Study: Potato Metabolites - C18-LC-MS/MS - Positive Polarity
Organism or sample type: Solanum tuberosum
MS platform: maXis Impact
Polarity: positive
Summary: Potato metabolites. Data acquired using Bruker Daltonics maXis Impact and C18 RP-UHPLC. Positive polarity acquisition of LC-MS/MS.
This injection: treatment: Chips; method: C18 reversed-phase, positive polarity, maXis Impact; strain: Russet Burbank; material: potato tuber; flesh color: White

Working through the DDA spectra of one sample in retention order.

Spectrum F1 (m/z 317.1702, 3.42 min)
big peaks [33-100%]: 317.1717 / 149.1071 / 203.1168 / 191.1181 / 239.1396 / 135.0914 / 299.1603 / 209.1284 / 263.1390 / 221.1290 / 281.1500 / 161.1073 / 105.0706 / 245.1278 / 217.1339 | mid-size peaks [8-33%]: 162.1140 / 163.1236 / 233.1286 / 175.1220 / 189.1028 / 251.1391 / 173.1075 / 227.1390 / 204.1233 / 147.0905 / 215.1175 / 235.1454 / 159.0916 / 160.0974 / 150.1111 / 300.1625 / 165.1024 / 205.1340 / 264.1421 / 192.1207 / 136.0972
Likely formula C14H24N2O6 ([M+H]+, ion C14H25N2O6+). Confidence 0.97.
Possible structures for C14H24N2O6 [M+H]+ (probability): CC(c1cnc(C(C)C(O)C(O)CO)cn1)C(O)C(O)CO 0.15; none of these 0.85

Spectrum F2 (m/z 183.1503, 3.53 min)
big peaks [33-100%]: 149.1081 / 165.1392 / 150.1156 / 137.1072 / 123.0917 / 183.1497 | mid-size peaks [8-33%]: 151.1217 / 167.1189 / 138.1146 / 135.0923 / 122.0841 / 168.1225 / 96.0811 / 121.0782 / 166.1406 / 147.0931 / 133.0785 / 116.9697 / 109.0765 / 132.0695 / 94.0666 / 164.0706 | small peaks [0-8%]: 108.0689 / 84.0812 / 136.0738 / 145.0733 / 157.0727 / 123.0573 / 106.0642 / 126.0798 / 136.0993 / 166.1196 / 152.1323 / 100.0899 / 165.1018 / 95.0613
Likely formula C10H18N2O ([M+H]+, ion C10H19N2O+). Class: Azoles. Confidence 0.95.

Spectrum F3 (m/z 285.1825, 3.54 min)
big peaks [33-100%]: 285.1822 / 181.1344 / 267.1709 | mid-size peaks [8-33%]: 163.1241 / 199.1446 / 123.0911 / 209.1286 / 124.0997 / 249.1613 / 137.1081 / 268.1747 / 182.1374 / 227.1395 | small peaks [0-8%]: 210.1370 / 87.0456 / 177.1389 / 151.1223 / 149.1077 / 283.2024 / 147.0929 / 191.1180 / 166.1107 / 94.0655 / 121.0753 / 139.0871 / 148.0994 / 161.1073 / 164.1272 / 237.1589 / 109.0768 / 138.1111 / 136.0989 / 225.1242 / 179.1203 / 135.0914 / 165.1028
Ion formula C14H25N2O4+; adduct and structure open. Confidence 0.91.

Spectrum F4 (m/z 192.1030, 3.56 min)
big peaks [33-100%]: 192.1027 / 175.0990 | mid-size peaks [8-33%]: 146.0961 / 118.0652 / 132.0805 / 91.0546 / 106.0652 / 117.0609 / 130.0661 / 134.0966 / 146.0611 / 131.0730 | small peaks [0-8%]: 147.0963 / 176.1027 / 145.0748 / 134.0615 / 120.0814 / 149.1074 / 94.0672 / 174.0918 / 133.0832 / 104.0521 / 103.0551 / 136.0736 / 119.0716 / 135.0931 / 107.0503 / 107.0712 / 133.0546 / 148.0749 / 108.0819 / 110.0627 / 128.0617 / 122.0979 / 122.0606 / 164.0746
Ion formula C11H14NO2+; adduct and structure open. Confidence 0.98.

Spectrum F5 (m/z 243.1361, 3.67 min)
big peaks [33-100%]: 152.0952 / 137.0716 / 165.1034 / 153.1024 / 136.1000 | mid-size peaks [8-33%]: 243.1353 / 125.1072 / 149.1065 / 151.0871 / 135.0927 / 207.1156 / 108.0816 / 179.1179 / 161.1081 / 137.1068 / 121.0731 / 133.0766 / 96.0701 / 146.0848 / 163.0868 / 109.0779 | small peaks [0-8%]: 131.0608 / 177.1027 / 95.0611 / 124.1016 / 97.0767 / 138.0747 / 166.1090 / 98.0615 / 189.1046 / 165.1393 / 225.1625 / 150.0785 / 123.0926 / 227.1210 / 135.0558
Likely formula C11H18N2O4 ([M+H]+, ion C11H19N2O4+). Confidence 0.98.

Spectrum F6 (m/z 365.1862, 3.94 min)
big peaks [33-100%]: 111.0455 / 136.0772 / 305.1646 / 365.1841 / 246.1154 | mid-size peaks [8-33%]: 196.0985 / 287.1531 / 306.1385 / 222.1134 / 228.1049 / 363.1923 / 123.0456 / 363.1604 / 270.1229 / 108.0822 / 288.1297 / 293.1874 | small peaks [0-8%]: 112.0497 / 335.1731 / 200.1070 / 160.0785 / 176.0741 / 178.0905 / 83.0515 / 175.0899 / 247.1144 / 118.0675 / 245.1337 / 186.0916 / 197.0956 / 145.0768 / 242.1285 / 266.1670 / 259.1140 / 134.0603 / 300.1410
Not annotated.

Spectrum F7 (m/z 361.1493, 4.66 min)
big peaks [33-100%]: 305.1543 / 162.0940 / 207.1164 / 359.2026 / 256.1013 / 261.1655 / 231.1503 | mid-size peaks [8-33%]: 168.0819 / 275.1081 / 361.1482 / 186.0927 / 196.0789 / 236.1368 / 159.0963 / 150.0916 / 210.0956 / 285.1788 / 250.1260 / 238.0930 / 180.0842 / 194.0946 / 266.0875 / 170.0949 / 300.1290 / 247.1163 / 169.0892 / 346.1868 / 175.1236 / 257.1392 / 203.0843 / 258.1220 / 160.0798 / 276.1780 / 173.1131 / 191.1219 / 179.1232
No confident match or formula.

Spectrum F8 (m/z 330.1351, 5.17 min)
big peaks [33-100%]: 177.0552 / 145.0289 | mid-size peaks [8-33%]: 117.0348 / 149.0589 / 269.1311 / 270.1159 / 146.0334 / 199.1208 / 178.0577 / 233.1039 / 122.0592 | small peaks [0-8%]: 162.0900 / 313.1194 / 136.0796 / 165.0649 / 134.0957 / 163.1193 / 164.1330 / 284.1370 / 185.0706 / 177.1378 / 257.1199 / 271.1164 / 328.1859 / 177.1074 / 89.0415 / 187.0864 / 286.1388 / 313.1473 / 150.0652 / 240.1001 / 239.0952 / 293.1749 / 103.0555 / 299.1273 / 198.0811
Ion formula C18H20NO5+; adduct and structure open. Confidence 0.98.

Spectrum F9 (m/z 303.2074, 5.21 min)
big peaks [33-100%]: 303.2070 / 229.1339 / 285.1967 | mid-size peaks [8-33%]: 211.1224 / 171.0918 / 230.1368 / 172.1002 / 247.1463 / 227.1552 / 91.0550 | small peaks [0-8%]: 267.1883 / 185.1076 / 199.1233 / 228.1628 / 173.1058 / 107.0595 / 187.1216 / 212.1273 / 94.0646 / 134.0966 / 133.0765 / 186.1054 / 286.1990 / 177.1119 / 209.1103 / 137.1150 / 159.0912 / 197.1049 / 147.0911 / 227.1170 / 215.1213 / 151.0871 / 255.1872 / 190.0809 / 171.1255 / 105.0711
Likely formula C18H26N2O2 ([M+H]+, ion C18H27N2O2+). Confidence 0.95.

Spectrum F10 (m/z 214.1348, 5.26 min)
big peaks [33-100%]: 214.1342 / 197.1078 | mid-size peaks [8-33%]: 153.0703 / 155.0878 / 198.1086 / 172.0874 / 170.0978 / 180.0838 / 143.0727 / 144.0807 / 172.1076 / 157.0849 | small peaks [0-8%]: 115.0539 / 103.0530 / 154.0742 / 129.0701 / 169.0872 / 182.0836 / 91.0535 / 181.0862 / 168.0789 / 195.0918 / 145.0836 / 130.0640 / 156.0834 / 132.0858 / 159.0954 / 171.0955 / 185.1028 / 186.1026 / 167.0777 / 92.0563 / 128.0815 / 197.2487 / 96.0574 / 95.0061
Likely formula C13H15N3 ([M+H]+, ion C13H16N3+). Confidence 0.96.

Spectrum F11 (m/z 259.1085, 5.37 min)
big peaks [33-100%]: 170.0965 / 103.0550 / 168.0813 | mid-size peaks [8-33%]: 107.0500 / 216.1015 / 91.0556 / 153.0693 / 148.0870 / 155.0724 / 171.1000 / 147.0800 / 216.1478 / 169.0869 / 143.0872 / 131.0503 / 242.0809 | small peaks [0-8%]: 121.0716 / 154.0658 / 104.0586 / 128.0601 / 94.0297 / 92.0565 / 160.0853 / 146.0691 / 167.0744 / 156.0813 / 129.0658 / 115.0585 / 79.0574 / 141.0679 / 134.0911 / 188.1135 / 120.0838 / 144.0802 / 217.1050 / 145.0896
Likely formula C14H14N2O3 ([M+H]+, ion C14H15N2O3+). Confidence 0.96.
Possible structures for C14H14N2O3 [M+H]+ (probability): NC(=O)c1cccn1C(Cc1ccccc1)C(=O)O (in silico) 0.09; NC(=O)c1ccn(C(Cc2ccccc2)C(=O)O)c1 (in silico) 0.08; none of these 0.83

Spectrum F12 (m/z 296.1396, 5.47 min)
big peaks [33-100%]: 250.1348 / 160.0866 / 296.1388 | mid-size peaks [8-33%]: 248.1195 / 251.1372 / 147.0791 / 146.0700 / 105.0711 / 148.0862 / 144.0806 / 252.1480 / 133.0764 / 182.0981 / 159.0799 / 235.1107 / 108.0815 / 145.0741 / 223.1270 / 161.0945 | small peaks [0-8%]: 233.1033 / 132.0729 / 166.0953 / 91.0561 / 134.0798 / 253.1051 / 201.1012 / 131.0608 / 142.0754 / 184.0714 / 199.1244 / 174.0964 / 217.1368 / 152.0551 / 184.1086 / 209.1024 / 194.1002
Ion formula C17H18N3O2+; adduct and structure open. Confidence 0.93.

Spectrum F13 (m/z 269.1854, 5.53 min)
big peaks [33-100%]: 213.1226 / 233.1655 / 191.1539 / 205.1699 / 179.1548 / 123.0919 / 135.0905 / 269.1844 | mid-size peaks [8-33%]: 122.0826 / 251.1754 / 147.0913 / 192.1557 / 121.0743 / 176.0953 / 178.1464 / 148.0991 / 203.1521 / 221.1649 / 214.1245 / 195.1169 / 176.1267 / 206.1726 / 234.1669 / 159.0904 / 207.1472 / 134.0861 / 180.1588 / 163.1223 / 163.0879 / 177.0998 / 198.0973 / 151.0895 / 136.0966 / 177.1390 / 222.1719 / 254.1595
Likely formula C14H24N2O3 ([M+H]+, ion C14H25N2O3+). Confidence 0.98.

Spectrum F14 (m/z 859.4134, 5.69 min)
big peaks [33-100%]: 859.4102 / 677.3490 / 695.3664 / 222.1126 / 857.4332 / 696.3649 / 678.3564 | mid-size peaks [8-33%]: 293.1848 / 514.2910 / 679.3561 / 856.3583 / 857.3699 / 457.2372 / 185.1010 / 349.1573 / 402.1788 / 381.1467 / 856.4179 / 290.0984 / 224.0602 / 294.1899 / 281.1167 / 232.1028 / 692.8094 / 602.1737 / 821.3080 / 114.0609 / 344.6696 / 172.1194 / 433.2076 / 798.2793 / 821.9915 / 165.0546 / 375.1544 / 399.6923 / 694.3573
Unknown.

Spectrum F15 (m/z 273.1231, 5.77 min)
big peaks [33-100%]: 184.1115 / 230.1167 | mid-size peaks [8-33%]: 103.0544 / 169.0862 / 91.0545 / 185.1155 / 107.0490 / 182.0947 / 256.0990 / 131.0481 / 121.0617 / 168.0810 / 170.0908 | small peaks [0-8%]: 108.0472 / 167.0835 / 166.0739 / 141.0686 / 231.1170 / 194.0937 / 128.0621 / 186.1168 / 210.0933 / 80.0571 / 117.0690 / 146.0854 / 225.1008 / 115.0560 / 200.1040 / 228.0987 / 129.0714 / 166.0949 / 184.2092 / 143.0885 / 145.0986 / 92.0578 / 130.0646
Likely formula C15H16N2O3 ([M+H]+, ion C15H17N2O3+). Confidence 0.96.

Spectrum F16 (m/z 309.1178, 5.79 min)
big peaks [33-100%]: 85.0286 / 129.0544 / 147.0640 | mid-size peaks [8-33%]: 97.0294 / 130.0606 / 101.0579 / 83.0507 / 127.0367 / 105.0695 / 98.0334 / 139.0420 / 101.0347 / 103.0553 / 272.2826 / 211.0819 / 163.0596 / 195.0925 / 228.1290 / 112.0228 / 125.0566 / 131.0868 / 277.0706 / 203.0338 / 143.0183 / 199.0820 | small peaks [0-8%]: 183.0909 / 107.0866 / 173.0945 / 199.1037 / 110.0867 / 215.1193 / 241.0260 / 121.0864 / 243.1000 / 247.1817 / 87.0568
Ion formula C12H21O9+; adduct and structure open. Confidence 0.99.
Possible structures (probability): Neohesperidose, CC1OC(OC2C(O)OC(CO)C(O)C2O)C(O)C(O)C1O as [M+H-H2O]+ 0.23; OCC1OC(OC2C3COC2C(O)CO3)C(O)C(O)C1O as [M+H]+ 0.04; none of these 0.73
